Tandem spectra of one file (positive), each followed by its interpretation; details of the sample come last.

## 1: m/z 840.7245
strong (>30%): 822.7157 [C50H96NO7+ (loss of H2O)] 840.7224 [C50H98NO8+ precursor] 660.6630 [C44H86NO2+ (loss of C6H12O6)]
medium (5-30%): 264.2685 [C18H34N+] 642.6505 678.6740 [C44H88NO3+ (loss of C6H10O5)]
Annotation?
Likely formula C50H97NO8 ([M+H]+, ion C50H98NO8+). Likely class: Sphingolipids. Confidence 0.99. tR 8.9 min.

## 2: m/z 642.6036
strong (>30%): 607.5633 [C39H75O4+ (loss of H2O + NH3)]
medium (5-30%): 341.3037 [C21H41O3+] 642.6000 [C39H80NO5+ precursor]
weak (<5%): 313.2714 369.3327 625.5632
What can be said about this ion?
diacylglycerol; DG 18:0_18:0; C39H76O5; [M+NH4]+. tR 8.9 min.

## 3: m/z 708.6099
strong (>30%): 708.6108 [C43H82NO6+ precursor] 409.3307 [C25H45O4+] 603.5333 [C39H71O4+ (loss of C4H11NO2)]
medium (5-30%): 575.5016 [C37H67O4+ (loss of C6H15NO2)] 435.3461 [C27H47O4+] 411.3459 [C25H47O4+] 437.3603 [C27H49O4+]
weak (<5%): 691.5836 [C43H79O6+ (loss of NH3)] 265.2528 263.2368
Best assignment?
triacylglycerol; TG 40:2; C43H78O6; [M+NH4]+. tR 8.9 min.

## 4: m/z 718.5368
strong (>30%): 603.5325 577.5197 [C37H69O4+ (loss of C2H8NO4P)] 282.2788 [C18H36NO+] 339.2891 [C21H39O3+]
medium (5-30%): 184.0737 [C5H15NO4P+] 701.5121 [C39H74O8P+ (loss of NH3)]
weak (<5%): 265.2491
What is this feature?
Composition C39H77NO8P+; not identified further. Likely class: Glycerophospholipids. Confidence 0.97. tR 8.9 min.

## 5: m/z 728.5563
strong (>30%): 728.5561 [C41H79NO7P+ precursor] 339.2886 [C21H39O3+]
medium (5-30%): 390.2750 [C20H41NO4P+] 587.5377 [C39H71O3+ (loss of C2H8NO4P)]
weak (<5%): 310.3105 [C20H40NO+] 462.2949 710.5785 710.5359 292.3010 548.5369 308.2935 613.5476
What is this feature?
Likely formula C41H78NO7P ([M+H]+, ion C41H79NO7P+). Likely class: Glycerophospholipids. Confidence 0.98. tR 8.9 min.

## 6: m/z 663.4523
strong (>30%): 663.4471 [C42H64O4P+ precursor] 607.3924 [C38H56O4P+ (loss of C4H8)]
medium (5-30%): 551.3253 [C34H48O4P+ (loss of C8H16)] 495.2596 439.1991
weak (<5%): 661.3451 647.4490 542.9349 383.1523 605.4368 383.1376 341.3091 342.2945
Identity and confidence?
Putatively Tris(2,4-di-tert-butylphenyl)phosphate (C42H63O4P, [M+H]+): CC(C)(C)c1ccc(OP(=O)(Oc2ccc(C(C)(C)C)cc2C(C)(C)C)Oc2ccc(C(C)(C)C)cc2C(C)(C)C)c(C(C)(C)C)c1. Compound class: Organic acids and derivatives / Organic phosphoric acids and derivatives. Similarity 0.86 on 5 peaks. tR 9.0 min.

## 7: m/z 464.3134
strong (>30%): 464.3116 [C23H47NO6P+ precursor] 292.3011 [C20H38N+ (loss of C3H9O6P)]
medium (5-30%): 446.3044 [C23H45NO5P+ (loss of H2O)] 310.3091 [C20H40NO+ (loss of C3H7O5P)]
weak (<5%): 390.2920 74.0993 390.2725 447.4260 343.0331 341.0128 447.1042 390.2564 434.8121
Best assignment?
Lipid LPE O-18:2 (C23H46NO6P, [M+H]+); chains and positions are not fixed. Confidence 0.94. tR 9.0 min.

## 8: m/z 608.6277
strong (>30%): 608.6331 [C40H82NO2+ precursor]
medium (5-30%): 590.6201 [C40H80NO+ (loss of H2O)] 268.2993 [C18H38N+] 340.3590 [C22H46NO+]
weak (<5%): 286.3108 [C18H40NO+] 591.3487 496.2502 591.5890 590.6558 368.3853 184.0700 286.2918 240.2604
Annotation?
Likely formula C40H81NO2 ([M+H]+, ion C40H82NO2+). Likely class: Fatty Acyls. Confidence 0.98. tR 9.0 min.
Chance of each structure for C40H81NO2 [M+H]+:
- N-[(2S,3R)-3-hydroxyoctadecan-2-yl]docosanamide, CCCCCCCCCCCCCCCCCCCCCC(=O)NC(C)C(O)CCCCCCCCCCCCCCC (0.30)
- CCCCCCCCCCCCCCCCCCCCCC(=O)NC(CO)CCCCCCCCCCCCCCCC (in silico) (0.05)
- other (0.65)

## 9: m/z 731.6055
strong (>30%): 340.2942 339.2886 [C21H39O3+] 184.0734 [C5H15NO4P+] 590.5623 [C35H77NO3P+ (loss of C6H7NO3)] 392.2951 [C27H38NO+] 393.2919
medium (5-30%): 729.2494 713.5776 308.2951 [C20H38NO+] 295.3193 729.2225 463.3043 135.1180 462.2847
weak (<5%): 589.5587
What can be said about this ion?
sphingomyelin; SM 36:1;O2; C41H83N2O6P; [M+H]+. tR 9.0 min.

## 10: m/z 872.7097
strong (>30%): 872.7042 [C50H99NO8P+ precursor]
medium (5-30%): 184.0726 [C5H15NO4P+] 869.9218
weak (<5%): 608.4636 [C32H67NO7P+] 125.0001 [C2H6O4P+] 184.9617 504.3398 185.1680 86.0978 689.6409 590.4522
What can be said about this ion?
PC 42:1, C50H98NO8P, [M+H]+; phosphatidylcholine by its class-specific fragments. tR 9.1 min.

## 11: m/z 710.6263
strong (>30%): 710.6275 [C43H84NO6+ precursor] 409.3313 [C25H45O4+] 605.5485 [C39H73O4+ (loss of C4H11NO2)] 411.3463 [C25H47O4+]
medium (5-30%): 577.5169 [C37H69O4+ (loss of C6H15NO2)] 437.3619 [C27H49O4+]
weak (<5%): 265.2516 439.3766 693.5994 383.3165
Which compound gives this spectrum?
Level 3: TG 40:1 | C43H80O6 | [M+NH4]+. tR 9.3 min.

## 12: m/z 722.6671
strong (>30%): 687.6232 722.6573 [C45H88NO5+ precursor] 423.3818 [C27H51O3+] 339.2892 [C21H39O3+]
medium (5-30%): 705.6429 [C45H85O5+ (loss of NH3)]
weak (<5%): 607.5541 425.3937
Identity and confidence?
Lipid: DG 18:1_24:1 (C45H84O5, [M+NH4]+). tR 9.4 min.

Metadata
Source: Mus musculus
Run details: material: sciatic nerve; time: 24 weeks of age; treatment: high-fat diet, diet reversed to control; strain: C57BL/6
Data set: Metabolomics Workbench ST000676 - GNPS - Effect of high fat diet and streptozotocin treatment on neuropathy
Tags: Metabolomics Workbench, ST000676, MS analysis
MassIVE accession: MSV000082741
